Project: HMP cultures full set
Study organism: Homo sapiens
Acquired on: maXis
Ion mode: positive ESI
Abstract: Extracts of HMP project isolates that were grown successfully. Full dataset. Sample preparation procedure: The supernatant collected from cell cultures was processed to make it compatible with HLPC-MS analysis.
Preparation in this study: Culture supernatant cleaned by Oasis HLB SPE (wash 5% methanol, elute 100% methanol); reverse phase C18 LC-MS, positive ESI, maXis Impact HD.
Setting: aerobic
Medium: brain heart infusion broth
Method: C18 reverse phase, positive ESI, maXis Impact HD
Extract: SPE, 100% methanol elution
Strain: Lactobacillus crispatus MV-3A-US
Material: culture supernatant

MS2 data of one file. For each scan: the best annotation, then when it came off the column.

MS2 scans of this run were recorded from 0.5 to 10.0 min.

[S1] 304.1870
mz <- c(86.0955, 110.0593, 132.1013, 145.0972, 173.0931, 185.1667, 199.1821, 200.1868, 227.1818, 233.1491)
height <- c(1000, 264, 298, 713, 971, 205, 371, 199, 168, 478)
label <- c("C5H12N+", "C6H8NO+", "C6H14NO2+", "C6H13N2O2+", "C7H13N2O3+", "C10H21N2O+", "C11H23N2O+", NA, NA, "C10H21N2O4+ loss of C3H5NO")
Which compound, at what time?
Likely formula C13H25N3O5 ([M+H]+, ion C13H26N3O5+). (p = 0.95). It comes off at 0.9 min.

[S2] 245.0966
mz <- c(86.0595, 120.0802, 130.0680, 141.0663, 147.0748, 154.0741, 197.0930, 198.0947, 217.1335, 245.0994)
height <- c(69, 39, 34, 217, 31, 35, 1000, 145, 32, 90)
label <- c("C4H8NO+", NA, NA, "C6H9N2O2+", NA, NA, "C9H13N2O3+ loss of CH4S", NA, NA, NA)
Annotation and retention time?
Composition C10H17N2O3S+; not identified further. Likely class: Carboxylic acids and derivatives. Possibly formed in the source. (p = 0.98). It comes off at 1.0 min.

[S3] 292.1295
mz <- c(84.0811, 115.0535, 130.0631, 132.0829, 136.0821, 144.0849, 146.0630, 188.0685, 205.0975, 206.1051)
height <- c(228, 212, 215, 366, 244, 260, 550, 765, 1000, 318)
label <- c("C5H10N+", "C9H7+", NA, NA, NA, NA, NA, "C6H10N3O4+", "C11H13N2O2+ loss of C3H5NO2", "C11H14N2O2+•")
Identity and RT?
Likely formula C14H17N3O4 ([M+H]+, ion C14H18N3O4+). Likely class: Carboxylic acids and derivatives. (p = 0.98). It comes off at 1.3 min.
Ranked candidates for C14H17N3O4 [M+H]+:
NC(CO)C(=O)NC(Cc1c[nH]c2ccccc12)C(=O)O, p=21%
NC(COC(=O)C(N)Cc1c[nH]c2ccccc12)C(=O)O, p=7%
something else, p=72%

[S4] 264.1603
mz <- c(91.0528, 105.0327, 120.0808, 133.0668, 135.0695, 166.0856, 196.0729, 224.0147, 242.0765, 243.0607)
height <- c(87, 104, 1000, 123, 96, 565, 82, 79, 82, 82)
label <- c(NA, "C7H5O+", NA, NA, NA, "C9H12NO2+ loss of C6H10O", NA, NA, NA, NA)
Identity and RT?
Likely formula C15H21NO3 ([M+H]+, ion C15H22NO3+). Likely class: Carboxylic acids and derivatives. (p = 0.97). It comes off at 3.2 min.
Ranked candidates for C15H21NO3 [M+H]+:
Phe-C6:0, CCCCCC(=O)NC(Cc1ccccc1)C(=O)O, p=13%
2-(4-methylpentanoylamino)-3-phenylpropanoic acid, CC(C)CCC(=O)NC(Cc1ccccc1)C(=O)O, p=12%
something else, p=75%

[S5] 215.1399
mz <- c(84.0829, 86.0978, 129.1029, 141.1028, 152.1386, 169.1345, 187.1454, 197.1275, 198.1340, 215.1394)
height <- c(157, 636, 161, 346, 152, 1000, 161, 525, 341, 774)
label <- c(NA, "C5H12N+", "C6H13N2O+ loss of C4H6O2", "C7H13N2O+ loss of C3H6O2", NA, "C9H17N2O+ loss of CH2O2", "C9H19N2O2+ loss of CO", "C10H17N2O2+ loss of H2O", NA, "C10H19N2O3+ precursor")
Which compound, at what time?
Tentative composition C10H19N2O3+. (p = 0.89). It comes off at 0.7 min.
